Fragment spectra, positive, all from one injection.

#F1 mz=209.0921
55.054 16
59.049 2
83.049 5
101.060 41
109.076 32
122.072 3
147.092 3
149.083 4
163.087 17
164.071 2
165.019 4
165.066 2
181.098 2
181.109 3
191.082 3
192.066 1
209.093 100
Ion C10H13N2O3+, likely [M+H]+ of C10H12N2O3; structure open. CE 30.
Fragment ions: 55.054: C4H7+ | 59.049: C3H7O+ | 83.049: C5H7O+ | 101.060: C5H9O2+ | 109.076: C6H9N2+ | 147.092: C9H11N2+ loss of CH2O3 | 163.087: C9H11N2O+ loss of CH2O2 | 164.071: C9H10NO2+ loss of CH3NO | 191.082: C10H11N2O2+ loss of H2O | 209.093: C10H13N2O3+ (precursor)

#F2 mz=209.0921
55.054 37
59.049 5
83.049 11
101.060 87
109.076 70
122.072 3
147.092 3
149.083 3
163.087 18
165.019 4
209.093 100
Ion C10H13N2O3+, likely [M+H]+ of C10H12N2O3; structure open. CE 30.
Fragment ions: 55.054: C4H7+ | 59.049: C3H7O+ | 83.049: C5H7O+ | 101.060: C5H9O2+ | 109.076: C6H9N2+ | 163.087: C9H11N2O+ loss of CH2O2 | 209.093: C10H13N2O3+ (precursor)

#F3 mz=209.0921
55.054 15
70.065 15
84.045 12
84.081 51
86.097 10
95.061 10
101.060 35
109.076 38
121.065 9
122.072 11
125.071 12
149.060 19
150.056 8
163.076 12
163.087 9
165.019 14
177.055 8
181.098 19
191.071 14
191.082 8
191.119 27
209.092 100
Ion formula C10H13N2O3+; adduct and structure open. CE 30.
Fragment ions: 55.054: C4H7+ | 70.065: C4H8N+ | 84.045: C4H6NO+ | 84.081: C5H10N+ | 95.061: C5H7N2+ | 101.060: C5H9O2+ | 109.076: C6H9N2+ | 121.065: C8H9O+ loss of C2H4N2O2 | 125.071: C6H9N2O+ loss of C4H4O2 | 149.060: C9H9O2+ loss of CH4N2O | 150.056: C8H8NO2+ loss of C2H5NO | 163.087: C9H11N2O+ loss of CH2O2 | 181.098: C9H13N2O2+ loss of CO | 191.082: C10H11N2O2+ loss of H2O | 209.092: C10H13N2O3+ (precursor)

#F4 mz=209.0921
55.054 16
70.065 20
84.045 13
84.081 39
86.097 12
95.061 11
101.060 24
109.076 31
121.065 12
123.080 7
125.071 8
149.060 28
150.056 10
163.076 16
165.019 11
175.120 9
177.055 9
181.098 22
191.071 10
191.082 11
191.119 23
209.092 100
Ion formula C10H13N2O3+; adduct and structure open. CE 30.
Fragment ions: 55.054: C4H7+ | 70.065: C4H8N+ | 84.045: C4H6NO+ | 84.081: C5H10N+ | 95.061: C5H7N2+ | 101.060: C5H9O2+ | 109.076: C6H9N2+ | 121.065: C8H9O+ loss of C2H4N2O2 | 125.071: C6H9N2O+ loss of C4H4O2 | 149.060: C9H9O2+ loss of CH4N2O | 150.056: C8H8NO2+ loss of C2H5NO | 181.098: C9H13N2O2+ loss of CO | 191.082: C10H11N2O2+ loss of H2O | 209.092: C10H13N2O3+ (precursor)

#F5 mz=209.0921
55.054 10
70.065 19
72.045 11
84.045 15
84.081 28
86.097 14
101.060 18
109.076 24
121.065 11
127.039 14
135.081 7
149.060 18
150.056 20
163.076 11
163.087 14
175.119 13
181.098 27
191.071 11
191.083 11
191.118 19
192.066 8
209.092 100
Ion C10H13N2O3+, likely [M+H]+ of C10H12N2O3; structure open. CE 30.
Fragment ions: 55.054: C4H7+ | 70.065: C4H8N+ | 72.045: C3H6NO+ | 84.045: C4H6NO+ | 84.081: C5H10N+ | 101.060: C5H9O2+ | 109.076: C6H9N2+ | 121.065: C8H9O+ loss of C2H4N2O2 | 127.039: C6H7O3+ loss of C4H6N2 | 135.081: C9H11O+ loss of CH2N2O2 | 149.060: C9H9O2+ loss of CH4N2O | 150.056: C8H8NO2+ loss of C2H5NO | 163.087: C9H11N2O+ loss of CH2O2 | 181.098: C9H13N2O2+ loss of CO | 191.083: C10H11N2O2+ loss of H2O | 192.066: C10H10NO3+ loss of NH3 | 209.092: C10H13N2O3+ (precursor)

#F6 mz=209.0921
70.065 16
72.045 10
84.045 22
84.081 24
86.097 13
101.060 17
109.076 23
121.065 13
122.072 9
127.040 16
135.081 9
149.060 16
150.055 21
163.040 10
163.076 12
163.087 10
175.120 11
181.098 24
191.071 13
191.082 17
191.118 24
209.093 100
Ion formula C10H13N2O3+; adduct and structure open. CE 30.
Fragment ions: 70.065: C4H8N+ | 72.045: C3H6NO+ | 84.045: C4H6NO+ | 84.081: C5H10N+ | 101.060: C5H9O2+ | 109.076: C6H9N2+ | 121.065: C8H9O+ loss of C2H4N2O2 | 127.040: C6H7O3+ loss of C4H6N2 | 135.081: C9H11O+ loss of CH2N2O2 | 149.060: C9H9O2+ loss of CH4N2O | 150.055: C8H8NO2+ loss of C2H5NO | 163.040: C9H7O3+ loss of CH6N2 | 163.087: C9H11N2O+ loss of CH2O2 | 181.098: C9H13N2O2+ loss of CO | 191.082: C10H11N2O2+ loss of H2O | 209.093: C10H13N2O3+ (precursor)

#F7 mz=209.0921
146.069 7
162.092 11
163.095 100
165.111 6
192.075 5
No annotation. CE 30.

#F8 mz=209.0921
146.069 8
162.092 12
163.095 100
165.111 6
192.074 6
No annotation. CE 30.

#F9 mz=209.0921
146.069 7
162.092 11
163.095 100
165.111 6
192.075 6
No confident match or formula. CE 30.

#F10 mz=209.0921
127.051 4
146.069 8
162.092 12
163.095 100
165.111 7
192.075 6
No annotation. CE 30.

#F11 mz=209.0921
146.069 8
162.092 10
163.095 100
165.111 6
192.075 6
No confident match or formula. CE 30.

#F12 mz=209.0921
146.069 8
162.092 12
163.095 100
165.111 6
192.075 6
No confident match or formula. CE 30.

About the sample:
Acquired on: Thermo Orbitrap Exploris 480
Material: feces
Clinical group: ME/CFS patient
Extract: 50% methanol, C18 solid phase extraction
Sample: sample source: Fecal sample; condition: MECFS; chromatography: Reversed phase; CORTECS UPLC T3 (50 x 2.1mm, 1.6um)
Dataset: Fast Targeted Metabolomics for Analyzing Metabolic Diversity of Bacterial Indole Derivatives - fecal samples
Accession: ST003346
